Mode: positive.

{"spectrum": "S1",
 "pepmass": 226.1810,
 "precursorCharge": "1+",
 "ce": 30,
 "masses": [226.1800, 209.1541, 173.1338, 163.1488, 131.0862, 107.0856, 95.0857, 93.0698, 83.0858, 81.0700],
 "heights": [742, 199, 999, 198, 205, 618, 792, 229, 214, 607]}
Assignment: Composition C13H24NO2+; not identified further. Observed at 14.4 min.
Annotated peaks: m/z 81.0700 C6H9+; m/z 83.0858 C6H11+; m/z 93.0698 C7H9+; m/z 95.0857 C7H11+; m/z 107.0856 C8H11+; m/z 131.0862 C10H11+ (C3H13NO2 lost); m/z 163.1488 C12H19+ (CH5NO2 lost); m/z 173.1338 C13H17+ (2 H2O + NH3 lost); m/z 209.1541 C13H21O2+ (NH3 lost); m/z 226.1800 C13H24NO2+ precursor

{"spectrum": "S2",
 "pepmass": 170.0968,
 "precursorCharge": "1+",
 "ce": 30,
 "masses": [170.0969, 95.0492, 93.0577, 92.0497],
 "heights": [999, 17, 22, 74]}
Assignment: Composition C12H12N+; not identified further. Observed at 14.5 min.
Annotated peaks: m/z 92.0497 C6H6N+ (C6H6 lost); m/z 93.0577 C6H7N+•; m/z 170.0969 C12H12N+ precursor

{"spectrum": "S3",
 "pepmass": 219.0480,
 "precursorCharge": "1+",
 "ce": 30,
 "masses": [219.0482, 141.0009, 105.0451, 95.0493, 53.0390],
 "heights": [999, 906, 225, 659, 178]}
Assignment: Likely formula C12H10O2S ([M+H]+, ion C12H11O2S+). Observed at 14.7 min.
Annotated peaks: m/z 53.0390 C4H5+; m/z 95.0493 C6H7O+; m/z 141.0009 C6H5O2S+ (C6H6 lost); m/z 219.0482 C12H11O2S+ precursor
Ranked candidates for C12H10O2S [M+H]+: Diphenylsulfone, O=S(=O)(c1ccccc1)c1ccccc1 0.47; something else 0.53

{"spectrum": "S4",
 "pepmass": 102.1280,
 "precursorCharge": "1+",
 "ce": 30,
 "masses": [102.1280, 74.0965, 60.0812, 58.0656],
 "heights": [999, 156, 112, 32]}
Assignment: Composition C6H16N+; not identified further. Likely class: Organonitrogen compounds. Observed at 14.7 min.
Annotated peaks: m/z 58.0656 C3H8N+ (C3H8 lost); m/z 60.0812 C3H10N+ (C3H6 lost); m/z 74.0965 C4H12N+ (C2H4 lost); m/z 102.1280 C6H16N+ precursor

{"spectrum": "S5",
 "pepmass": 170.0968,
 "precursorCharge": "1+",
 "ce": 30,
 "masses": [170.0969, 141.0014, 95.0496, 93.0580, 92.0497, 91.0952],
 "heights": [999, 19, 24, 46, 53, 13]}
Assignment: Composition C12H12N+; not identified further. Likely class: Benzene and substituted derivatives. Observed at 14.6 min.
Annotated peaks: m/z 92.0497 C6H6N+ (C6H6 lost); m/z 93.0580 C6H7N+•; m/z 170.0969 C12H12N+ precursor

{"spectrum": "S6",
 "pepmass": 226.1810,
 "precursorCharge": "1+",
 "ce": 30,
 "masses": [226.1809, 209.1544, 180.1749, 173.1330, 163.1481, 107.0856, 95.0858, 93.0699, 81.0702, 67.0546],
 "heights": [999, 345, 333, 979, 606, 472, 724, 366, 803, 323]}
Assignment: Composition C13H24NO2+; not identified further. Observed at 14.8 min.
Annotated peaks: m/z 67.0546 C5H7+; m/z 81.0702 C6H9+; m/z 93.0699 C7H9+; m/z 95.0858 C7H11+; m/z 107.0856 C8H11+; m/z 163.1481 C12H19+ (CH5NO2 lost); m/z 173.1330 C13H17+ (2 H2O + NH3 lost); m/z 180.1749 C12H22N+ (CH2O2 lost); m/z 209.1544 C13H21O2+ (NH3 lost); m/z 226.1809 C13H24NO2+ precursor

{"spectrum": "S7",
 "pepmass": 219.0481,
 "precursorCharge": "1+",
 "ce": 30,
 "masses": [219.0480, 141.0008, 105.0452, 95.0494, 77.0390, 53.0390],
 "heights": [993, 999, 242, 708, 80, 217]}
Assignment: Likely formula C12H10O2S ([M+H]+, ion C12H11O2S+). Likely class: Benzene and substituted derivatives. Observed at 14.4 min.
Annotated peaks: m/z 53.0390 C4H5+; m/z 77.0390 C6H5+; m/z 95.0494 C6H7O+; m/z 141.0008 C6H5O2S+ (C6H6 lost); m/z 219.0480 C12H11O2S+ precursor
Ranked candidates for C12H10O2S [M+H]+: Diphenylsulfone, O=S(=O)(c1ccccc1)c1ccccc1 0.47; something else 0.53

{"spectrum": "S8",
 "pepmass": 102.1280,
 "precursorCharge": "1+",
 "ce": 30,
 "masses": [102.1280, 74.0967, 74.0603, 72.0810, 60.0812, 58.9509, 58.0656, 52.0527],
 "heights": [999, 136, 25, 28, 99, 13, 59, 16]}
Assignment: Composition C6H16N+; not identified further. Likely class: Organonitrogen compounds. Observed at 14.6 min.
Annotated peaks: m/z 58.0656 C3H8N+ (C3H8 lost); m/z 60.0812 C3H10N+ (C3H6 lost); m/z 72.0810 C4H10N+ (C2H6 lost); m/z 74.0967 C4H12N+ (C2H4 lost); m/z 102.1280 C6H16N+ precursor

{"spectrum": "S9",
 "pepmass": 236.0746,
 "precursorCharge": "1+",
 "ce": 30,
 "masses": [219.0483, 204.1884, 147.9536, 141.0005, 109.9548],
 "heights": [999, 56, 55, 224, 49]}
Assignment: Composition C12H14NO2S+; not identified further. Observed at 14.7 min.
Annotated peaks: m/z 141.0005 C6H5O2S+ (C6H9N lost); m/z 219.0483 C12H11O2S+ (NH3 lost)

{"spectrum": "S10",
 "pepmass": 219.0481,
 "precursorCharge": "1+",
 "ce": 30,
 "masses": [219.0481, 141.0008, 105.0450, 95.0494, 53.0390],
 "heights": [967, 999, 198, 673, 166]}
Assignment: Composition C12H11O2S+; not identified further. Observed at 14.7 min.
Annotated peaks: m/z 53.0390 C4H5+; m/z 95.0494 C6H7O+; m/z 141.0008 C6H5O2S+ (C6H6 lost); m/z 219.0481 C12H11O2S+ precursor

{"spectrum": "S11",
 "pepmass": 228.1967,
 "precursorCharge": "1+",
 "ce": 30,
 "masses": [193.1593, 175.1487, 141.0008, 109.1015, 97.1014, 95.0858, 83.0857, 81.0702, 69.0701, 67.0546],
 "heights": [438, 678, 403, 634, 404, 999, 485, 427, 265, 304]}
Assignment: Composition C13H26NO2+; not identified further. Observed at 14.5 min.
Annotated peaks: m/z 67.0546 C5H7+; m/z 69.0701 C5H9+; m/z 81.0702 C6H9+; m/z 83.0857 C6H11+; m/z 95.0858 C7H11+; m/z 97.1014 C7H13+; m/z 109.1015 C8H13+; m/z 175.1487 C13H19+ (2 H2O + NH3 lost); m/z 193.1593 C13H21O+ (H2O + NH3 lost)

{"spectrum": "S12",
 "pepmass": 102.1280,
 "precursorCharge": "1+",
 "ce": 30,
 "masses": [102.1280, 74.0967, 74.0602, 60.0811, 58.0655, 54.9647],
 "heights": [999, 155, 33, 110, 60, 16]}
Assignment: Composition C6H16N+; not identified further. Likely class: Organonitrogen compounds. Observed at 14.5 min.
Annotated peaks: m/z 58.0655 C3H8N+ (C3H8 lost); m/z 60.0811 C3H10N+ (C3H6 lost); m/z 74.0967 C4H12N+ (C2H4 lost); m/z 102.1280 C6H16N+ precursor

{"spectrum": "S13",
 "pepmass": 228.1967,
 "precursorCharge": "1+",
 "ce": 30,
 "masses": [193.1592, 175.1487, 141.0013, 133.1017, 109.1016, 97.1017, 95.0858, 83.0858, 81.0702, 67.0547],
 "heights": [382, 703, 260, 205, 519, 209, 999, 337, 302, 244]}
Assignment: Composition C13H26NO2+; not identified further. Observed at 14.5 min.
Annotated peaks: m/z 67.0547 C5H7+; m/z 81.0702 C6H9+; m/z 83.0858 C6H11+; m/z 95.0858 C7H11+; m/z 97.1017 C7H13+; m/z 109.1016 C8H13+; m/z 133.1017 C10H13+ (C3H13NO2 lost); m/z 175.1487 C13H19+ (2 H2O + NH3 lost); m/z 193.1592 C13H21O+ (H2O + NH3 lost)

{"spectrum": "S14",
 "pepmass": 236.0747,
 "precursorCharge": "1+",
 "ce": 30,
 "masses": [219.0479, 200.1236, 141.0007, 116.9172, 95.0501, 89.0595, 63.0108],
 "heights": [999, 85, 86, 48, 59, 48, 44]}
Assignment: Best structure, with high confidence: Diphenylsulfone, O=S(=O)(c1ccccc1)c1ccccc1 (C12H10O2S, [M+NH4]+). Likely class: Benzene and substituted derivatives. Observed at 14.5 min.
Annotated peaks: m/z 95.0501 C6H7O+; m/z 141.0007 C6H5O2S+ (*S(=O)(=O)c1ccccc1); m/z 219.0479 C12H11O2S+ (NH3 lost)
Ranked candidates for C12H10O2S [M+NH4]+: Diphenylsulfone, O=S(=O)(c1ccccc1)c1ccccc1 0.94; something else 0.06

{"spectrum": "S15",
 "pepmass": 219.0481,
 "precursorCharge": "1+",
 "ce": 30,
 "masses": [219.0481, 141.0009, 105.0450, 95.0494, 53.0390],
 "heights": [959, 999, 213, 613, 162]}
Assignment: Composition C12H11O2S+; not identified further. Likely class: Benzene and substituted derivatives. Observed at 14.5 min.
Annotated peaks: m/z 53.0390 C4H5+; m/z 95.0494 C6H7O+; m/z 141.0009 C6H5O2S+ (C6H6 lost); m/z 219.0481 C12H11O2S+ precursor

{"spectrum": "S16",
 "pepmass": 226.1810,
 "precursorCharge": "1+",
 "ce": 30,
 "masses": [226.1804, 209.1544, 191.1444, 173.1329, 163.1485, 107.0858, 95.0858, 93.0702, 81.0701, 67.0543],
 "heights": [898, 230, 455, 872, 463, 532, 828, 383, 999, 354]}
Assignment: Composition C13H24NO2+; not identified further. Observed at 14.7 min.
Annotated peaks: m/z 67.0543 C5H7+; m/z 81.0701 C6H9+; m/z 93.0702 C7H9+; m/z 95.0858 C7H11+; m/z 107.0858 C8H11+; m/z 163.1485 C12H19+ (CH5NO2 lost); m/z 173.1329 C13H17+ (2 H2O + NH3 lost); m/z 191.1444 C13H19O+ (H2O + NH3 lost); m/z 209.1544 C13H21O2+ (NH3 lost); m/z 226.1804 C13H24NO2+ precursor

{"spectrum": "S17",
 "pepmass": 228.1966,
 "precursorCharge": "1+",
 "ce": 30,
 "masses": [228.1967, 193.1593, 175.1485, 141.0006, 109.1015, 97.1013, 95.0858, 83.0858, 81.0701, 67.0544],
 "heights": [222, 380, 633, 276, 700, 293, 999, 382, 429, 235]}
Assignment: Composition C13H26NO2+; not identified further. Observed at 14.6 min.
Annotated peaks: m/z 67.0544 C5H7+; m/z 81.0701 C6H9+; m/z 83.0858 C6H11+; m/z 95.0858 C7H11+; m/z 97.1013 C7H13+; m/z 109.1015 C8H13+; m/z 175.1485 C13H19+ (2 H2O + NH3 lost); m/z 193.1593 C13H21O+ (H2O + NH3 lost); m/z 228.1967 C13H26NO2+ precursor

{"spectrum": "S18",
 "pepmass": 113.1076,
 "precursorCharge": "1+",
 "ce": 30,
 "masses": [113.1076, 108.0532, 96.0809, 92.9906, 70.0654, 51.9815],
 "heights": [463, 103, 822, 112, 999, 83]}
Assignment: Likely formula C6H12N2 ([M+H]+, ion C6H13N2+). Observed at 14.7 min.
Annotated peaks: m/z 70.0654 C4H8N+ (C2H5N lost); m/z 96.0809 C6H10N+ (NH3 lost); m/z 113.1076 C6H13N2+ precursor

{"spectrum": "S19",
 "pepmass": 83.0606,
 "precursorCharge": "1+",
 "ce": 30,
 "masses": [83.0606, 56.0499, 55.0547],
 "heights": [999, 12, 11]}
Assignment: Likely formula C4H6N2 ([M+H]+, ion C4H7N2+). Observed at 14.6 min.
Annotated peaks: m/z 56.0499 C3H6N+ (HCN lost); m/z 83.0606 C4H7N2+ precursor
Ranked candidates for C4H6N2 [M+H]+: Fomepizole, Cc1cn[nH]c1 0.35; 4-methylimidazole, Cc1cnc[nH]1 0.05; N-methylpyrazole, Cn1cccn1 0.04; 5-methyl-1H-pyrazole, Cc1ccn[nH]1 0.03; 1-Methylimidazole, Cn1ccnc1 0.03; something else 0.50

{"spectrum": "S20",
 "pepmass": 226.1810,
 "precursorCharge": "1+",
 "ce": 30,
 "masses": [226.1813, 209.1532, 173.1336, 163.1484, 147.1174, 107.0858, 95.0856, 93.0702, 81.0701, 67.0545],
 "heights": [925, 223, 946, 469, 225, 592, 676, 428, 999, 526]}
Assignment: Composition C13H24NO2+; not identified further. Observed at 14.5 min.
Annotated peaks: m/z 67.0545 C5H7+; m/z 81.0701 C6H9+; m/z 93.0702 C7H9+; m/z 95.0856 C7H11+; m/z 107.0858 C8H11+; m/z 147.1174 C11H15+ (C2H9NO2 lost); m/z 163.1484 C12H19+ (CH5NO2 lost); m/z 173.1336 C13H17+ (2 H2O + NH3 lost); m/z 209.1532 C13H21O2+ (NH3 lost); m/z 226.1813 C13H24NO2+ precursor

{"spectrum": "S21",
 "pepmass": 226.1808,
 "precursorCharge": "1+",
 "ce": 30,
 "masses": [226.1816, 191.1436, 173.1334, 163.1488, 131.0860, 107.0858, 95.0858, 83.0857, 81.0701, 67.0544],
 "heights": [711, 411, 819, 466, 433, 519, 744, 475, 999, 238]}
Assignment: Composition C13H24NO2+; not identified further. Observed at 14.5 min.
Annotated peaks: m/z 67.0544 C5H7+; m/z 81.0701 C6H9+; m/z 83.0857 C6H11+; m/z 95.0858 C7H11+; m/z 107.0858 C8H11+; m/z 131.0860 C10H11+ (C3H13NO2 lost); m/z 163.1488 C12H19+ (CH5NO2 lost); m/z 173.1334 C13H17+ (2 H2O + NH3 lost); m/z 191.1436 C13H19O+ (H2O + NH3 lost); m/z 226.1816 C13H24NO2+ precursor

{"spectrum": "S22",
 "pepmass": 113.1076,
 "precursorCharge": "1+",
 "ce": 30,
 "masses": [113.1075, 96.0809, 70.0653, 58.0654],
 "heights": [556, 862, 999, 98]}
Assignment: Likely formula C6H12N2 ([M+H]+, ion C6H13N2+). Observed at 14.6 min.
Annotated peaks: m/z 58.0654 C3H8N+ (C3H5N lost); m/z 70.0653 C4H8N+ (C2H5N lost); m/z 96.0809 C6H10N+ (NH3 lost); m/z 113.1075 C6H13N2+ precursor

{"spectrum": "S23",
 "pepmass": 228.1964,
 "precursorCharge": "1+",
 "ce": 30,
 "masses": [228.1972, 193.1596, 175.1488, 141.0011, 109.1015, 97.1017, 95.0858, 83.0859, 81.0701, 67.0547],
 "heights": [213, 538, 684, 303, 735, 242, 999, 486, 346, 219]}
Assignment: Composition C13H26NO2+; not identified further. Observed at 14.7 min.
Annotated peaks: m/z 67.0547 C5H7+; m/z 81.0701 C6H9+; m/z 83.0859 C6H11+; m/z 95.0858 C7H11+; m/z 97.1017 C7H13+; m/z 109.1015 C8H13+; m/z 175.1488 C13H19+ (2 H2O + NH3 lost); m/z 193.1596 C13H21O+ (H2O + NH3 lost); m/z 228.1972 C13H26NO2+ precursor

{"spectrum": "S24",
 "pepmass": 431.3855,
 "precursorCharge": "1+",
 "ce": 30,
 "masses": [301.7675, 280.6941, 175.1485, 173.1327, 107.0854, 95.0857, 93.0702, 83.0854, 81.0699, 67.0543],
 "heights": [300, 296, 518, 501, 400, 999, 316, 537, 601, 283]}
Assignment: The ion is best explained as C24H51N2O4+. Observed at 14.7 min.
Annotated peaks: m/z 67.0543 C5H7+; m/z 81.0699 C6H9+; m/z 83.0854 C6H11+; m/z 93.0702 C7H9+; m/z 95.0857 C7H11+; m/z 107.0854 C8H11+; m/z 173.1327 C13H17+; m/z 175.1485 C13H19+

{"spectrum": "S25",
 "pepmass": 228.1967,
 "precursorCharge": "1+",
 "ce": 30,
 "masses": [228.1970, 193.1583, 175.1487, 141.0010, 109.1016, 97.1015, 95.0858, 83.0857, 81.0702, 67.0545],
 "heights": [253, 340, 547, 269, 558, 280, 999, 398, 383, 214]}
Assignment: Composition C13H26NO2+; not identified further. Likely class: Fatty Acyls. Observed at 14.6 min.
Annotated peaks: m/z 67.0545 C5H7+; m/z 81.0702 C6H9+; m/z 83.0857 C6H11+; m/z 95.0858 C7H11+; m/z 97.1015 C7H13+; m/z 109.1016 C8H13+; m/z 175.1487 C13H19+ (2 H2O + NH3 lost); m/z 193.1583 C13H21O+ (H2O + NH3 lost); m/z 228.1970 C13H26NO2+ precursor

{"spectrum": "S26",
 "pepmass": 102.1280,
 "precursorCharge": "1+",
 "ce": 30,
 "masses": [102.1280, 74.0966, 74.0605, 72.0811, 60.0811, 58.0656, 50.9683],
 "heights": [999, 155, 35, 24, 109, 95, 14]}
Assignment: Composition C6H16N+; not identified further. Likely class: Organonitrogen compounds. Observed at 14.6 min.
Annotated peaks: m/z 58.0656 C3H8N+ (C3H8 lost); m/z 60.0811 C3H10N+ (C3H6 lost); m/z 72.0811 C4H10N+ (C2H6 lost); m/z 74.0966 C4H12N+ (C2H4 lost); m/z 102.1280 C6H16N+ precursor

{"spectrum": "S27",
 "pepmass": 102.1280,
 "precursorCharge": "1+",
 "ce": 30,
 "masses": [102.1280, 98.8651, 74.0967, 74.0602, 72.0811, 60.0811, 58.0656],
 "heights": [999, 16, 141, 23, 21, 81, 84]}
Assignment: Composition C6H16N+; not identified further. Observed at 14.8 min.
Annotated peaks: m/z 58.0656 C3H8N+ (C3H8 lost); m/z 60.0811 C3H10N+ (C3H6 lost); m/z 72.0811 C4H10N+ (C2H6 lost); m/z 74.0967 C4H12N+ (C2H4 lost); m/z 102.1280 C6H16N+ precursor

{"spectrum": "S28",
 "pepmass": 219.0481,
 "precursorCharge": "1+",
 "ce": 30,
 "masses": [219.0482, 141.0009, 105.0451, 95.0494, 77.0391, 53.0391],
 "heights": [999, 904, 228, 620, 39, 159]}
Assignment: Likely formula C12H10O2S ([M+H]+, ion C12H11O2S+). Likely class: Benzene and substituted derivatives. Observed at 14.6 min.
Annotated peaks: m/z 53.0391 C4H5+; m/z 77.0391 C6H5+; m/z 95.0494 C6H7O+; m/z 141.0009 C6H5O2S+ (C6H6 lost); m/z 219.0482 C12H11O2S+ precursor
Ranked candidates for C12H10O2S [M+H]+: Diphenylsulfone, O=S(=O)(c1ccccc1)c1ccccc1 0.47; something else 0.53

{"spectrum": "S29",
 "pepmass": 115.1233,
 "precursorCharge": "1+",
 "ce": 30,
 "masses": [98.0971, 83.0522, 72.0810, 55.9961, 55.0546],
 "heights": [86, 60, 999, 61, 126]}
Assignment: Likely formula C6H14N2 ([M+H]+, ion C6H15N2+). Observed at 14.4 min.
Annotated peaks: m/z 55.0546 C4H7+ (C2H8N2 lost); m/z 72.0810 C4H10N+ (C2H5N lost); m/z 98.0971 C6H12N+ (NH3 lost)

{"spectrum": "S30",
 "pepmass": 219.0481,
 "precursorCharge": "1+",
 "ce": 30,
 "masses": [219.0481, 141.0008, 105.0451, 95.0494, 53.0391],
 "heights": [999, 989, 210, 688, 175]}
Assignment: Likely formula C12H10O2S ([M+H]+, ion C12H11O2S+). Likely class: Benzene and substituted derivatives. Observed at 14.6 min.
Annotated peaks: m/z 53.0391 C4H5+; m/z 95.0494 C6H7O+; m/z 141.0008 C6H5O2S+ (C6H6 lost); m/z 219.0481 C12H11O2S+ precursor
Ranked candidates for C12H10O2S [M+H]+: Diphenylsulfone, O=S(=O)(c1ccccc1)c1ccccc1 0.47; something else 0.53

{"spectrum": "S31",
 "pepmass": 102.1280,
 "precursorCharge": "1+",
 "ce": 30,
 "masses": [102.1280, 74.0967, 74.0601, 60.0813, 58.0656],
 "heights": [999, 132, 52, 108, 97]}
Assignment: Composition C6H16N+; not identified further. Observed at 14.5 min.
Annotated peaks: m/z 58.0656 C3H8N+ (C3H8 lost); m/z 60.0813 C3H10N+ (C3H6 lost); m/z 74.0967 C4H12N+ (C2H4 lost); m/z 102.1280 C6H16N+ precursor

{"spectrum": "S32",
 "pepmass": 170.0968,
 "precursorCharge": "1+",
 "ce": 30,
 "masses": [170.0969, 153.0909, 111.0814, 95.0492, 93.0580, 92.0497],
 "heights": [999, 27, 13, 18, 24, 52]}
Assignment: Composition C12H12N+; not identified further. Observed at 14.7 min.
Annotated peaks: m/z 92.0497 C6H6N+ (C6H6 lost); m/z 93.0580 C6H7N+•; m/z 170.0969 C12H12N+ precursor

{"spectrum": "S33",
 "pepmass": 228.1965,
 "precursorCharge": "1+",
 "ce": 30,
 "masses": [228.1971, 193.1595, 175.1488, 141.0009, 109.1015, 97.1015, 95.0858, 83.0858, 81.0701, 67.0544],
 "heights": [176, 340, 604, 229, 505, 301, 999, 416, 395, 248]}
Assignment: Composition C13H26NO2+; not identified further. Observed at 14.7 min.
Annotated peaks: m/z 67.0544 C5H7+; m/z 81.0701 C6H9+; m/z 83.0858 C6H11+; m/z 95.0858 C7H11+; m/z 97.1015 C7H13+; m/z 109.1015 C8H13+; m/z 175.1488 C13H19+ (2 H2O + NH3 lost); m/z 193.1595 C13H21O+ (H2O + NH3 lost); m/z 228.1971 C13H26NO2+ precursor

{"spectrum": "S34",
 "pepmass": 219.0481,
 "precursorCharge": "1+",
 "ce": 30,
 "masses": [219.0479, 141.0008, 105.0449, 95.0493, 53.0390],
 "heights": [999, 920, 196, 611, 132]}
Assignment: Likely formula C12H10O2S ([M+H]+, ion C12H11O2S+). Likely class: Benzene and substituted derivatives. Observed at 14.8 min.
Annotated peaks: m/z 53.0390 C4H5+; m/z 95.0493 C6H7O+; m/z 141.0008 C6H5O2S+ (C6H6 lost); m/z 219.0479 C12H11O2S+ precursor
Ranked candidates for C12H10O2S [M+H]+: Diphenylsulfone, O=S(=O)(c1ccccc1)c1ccccc1 0.47; something else 0.53

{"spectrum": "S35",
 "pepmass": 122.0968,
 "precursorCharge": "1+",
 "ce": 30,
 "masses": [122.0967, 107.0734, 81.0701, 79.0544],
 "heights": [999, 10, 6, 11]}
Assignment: Composition C8H12N+; not identified further. Observed at 14.6 min.
Annotated peaks: m/z 79.0544 C6H7+ (C2H5N lost); m/z 81.0701 C6H9+ (C2H3N lost); m/z 107.0734 C7H9N+•; m/z 122.0967 C8H12N+ precursor

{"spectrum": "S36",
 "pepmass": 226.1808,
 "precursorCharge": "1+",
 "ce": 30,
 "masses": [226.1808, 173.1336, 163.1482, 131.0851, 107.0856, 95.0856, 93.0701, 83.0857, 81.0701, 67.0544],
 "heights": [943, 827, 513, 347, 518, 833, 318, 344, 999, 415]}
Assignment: Composition C13H24NO2+; not identified further. Observed at 14.7 min.
Annotated peaks: m/z 67.0544 C5H7+; m/z 81.0701 C6H9+; m/z 83.0857 C6H11+; m/z 93.0701 C7H9+; m/z 95.0856 C7H11+; m/z 107.0856 C8H11+; m/z 131.0851 C10H11+ (C3H13NO2 lost); m/z 163.1482 C12H19+ (CH5NO2 lost); m/z 173.1336 C13H17+ (2 H2O + NH3 lost); m/z 226.1808 C13H24NO2+ precursor

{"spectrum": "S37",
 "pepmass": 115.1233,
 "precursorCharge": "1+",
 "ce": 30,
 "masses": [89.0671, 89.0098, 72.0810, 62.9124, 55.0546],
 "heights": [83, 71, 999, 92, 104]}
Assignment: Composition C6H15N2+; not identified further. Observed at 14.5 min.
Annotated peaks: m/z 55.0546 C4H7+ (C2H8N2 lost); m/z 72.0810 C4H10N+ (C2H5N lost)
Ranked candidates for C6H14N2 [M+H]+: 1-ethylpiperazine, CCN1CCNCC1 0.07; 1,2-diethyl-3-methyldiaziridine, CCN1C(C)N1CC 0.03; something else 0.90

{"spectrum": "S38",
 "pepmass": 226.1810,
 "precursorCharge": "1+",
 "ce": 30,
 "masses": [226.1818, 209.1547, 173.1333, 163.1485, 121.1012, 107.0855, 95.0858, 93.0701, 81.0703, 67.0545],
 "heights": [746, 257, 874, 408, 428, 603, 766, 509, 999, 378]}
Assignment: Composition C13H24NO2+; not identified further. Observed at 14.6 min.
Annotated peaks: m/z 67.0545 C5H7+; m/z 81.0703 C6H9+; m/z 93.0701 C7H9+; m/z 95.0858 C7H11+; m/z 107.0855 C8H11+; m/z 121.1012 C9H13+; m/z 163.1485 C12H19+ (CH5NO2 lost); m/z 173.1333 C13H17+ (2 H2O + NH3 lost); m/z 209.1547 C13H21O2+ (NH3 lost); m/z 226.1818 C13H24NO2+ precursor

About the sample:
Acquired on: Thermo Q Exactive Plus Orbitrap
Sample metadata: method: HILIC, positive mode; run type: pooled QC; material: Jejunum
Title: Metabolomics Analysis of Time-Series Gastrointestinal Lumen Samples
